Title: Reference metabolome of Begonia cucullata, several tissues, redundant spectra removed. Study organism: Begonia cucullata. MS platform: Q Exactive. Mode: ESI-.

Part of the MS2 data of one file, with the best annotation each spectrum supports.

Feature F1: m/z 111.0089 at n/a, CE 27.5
51.0147:3 52.9672:3 55.0187:12[C3H3O-] 67.0189:54[C4H3O-] 78.9590:12 79.9574:25 83.0139:37[C4H3O2-] 95.9523:9 111.0088:100[precursor]
C5H3O3-; most likely C5H4O3 as [M-H]-. No structure assigned.
Candidates for C5H4O3 [M-H]-, with the chance of each: O=C1C=CC(=CO)O1 (in silico): 0.14; 3-hydroxy-2H-pyran-2-one, O=c1occcc1O: 0.08; Citraconic anhydride, CC1=CC(=O)OC1=O: 0.05; other: 0.73

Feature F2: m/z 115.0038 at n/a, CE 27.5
55.0187:3 68.9957:18 71.0138:100[C3H3O2-] 71.0502:5 115.0037:13[precursor]
The ion is C4H3O4-.

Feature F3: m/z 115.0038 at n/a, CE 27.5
55.0188:3 55.9728:2 68.9957:20 71.0138:100[C3H3O2-] 71.0498:3 74.0246:3 115.0037:9[precursor]
The ion is C4H3O4-.

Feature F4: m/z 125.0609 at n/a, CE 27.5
69.0345:27[C4H5O-] 81.0346:16[C5H5O-] 96.9925:15 97.0296:31[C5H5O2-] 125.0608:100[precursor]
The ion is C7H9O2-.

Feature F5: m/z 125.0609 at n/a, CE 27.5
55.0188:12[C3H3O-] 63.9068:9 67.0190:11[C4H3O-] 69.0346:97[C4H5O-] 70.0606:8 79.0189:10[C5H3O-] 81.0347:37[C5H5O-] 83.0142:13[C4H3O2-] 96.9926:10 97.0296:81[C5H5O2-] 97.0659:28[C6H9O-] 125.0606:100[precursor]
The ion is C7H9O2-.

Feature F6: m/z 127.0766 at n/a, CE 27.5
59.0136:10[C2H3O2-] 59.9083:6 71.0139:22[C3H3O2-] 83.0137:8[C4H3O2-] 83.0506:9[C5H7O-] 85.0295:26[C4H5O2-] 99.0091:13 110.9278:9 127.0767:100[precursor]
The ion is C7H11O2-.

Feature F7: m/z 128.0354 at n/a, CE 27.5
57.0345:4[C3H5O-] 67.0189:10[C4H3O-] 71.0139:3[C3H3O2-] 73.9394:1 82.0298:4[C4H4NO-] 83.9893:1 84.0458:1[C4H6NO-] 85.0294:9[C4H5O2-] 101.0246:1[C4H5O3-] 128.0354:100[precursor]
The ion is C5H6NO3-.

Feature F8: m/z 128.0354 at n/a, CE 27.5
57.0344:1[C3H5O-] 67.0188:2[C4H3O-] 70.0260:1 71.0137:1[C3H3O2-] 82.0297:4[C4H4NO-] 84.0458:1[C4H6NO-] 85.0295:8[C4H5O2-] 98.0344:1 101.0247:1[C4H5O3-] 128.0354:100[precursor]
The ion is C5H6NO3-.
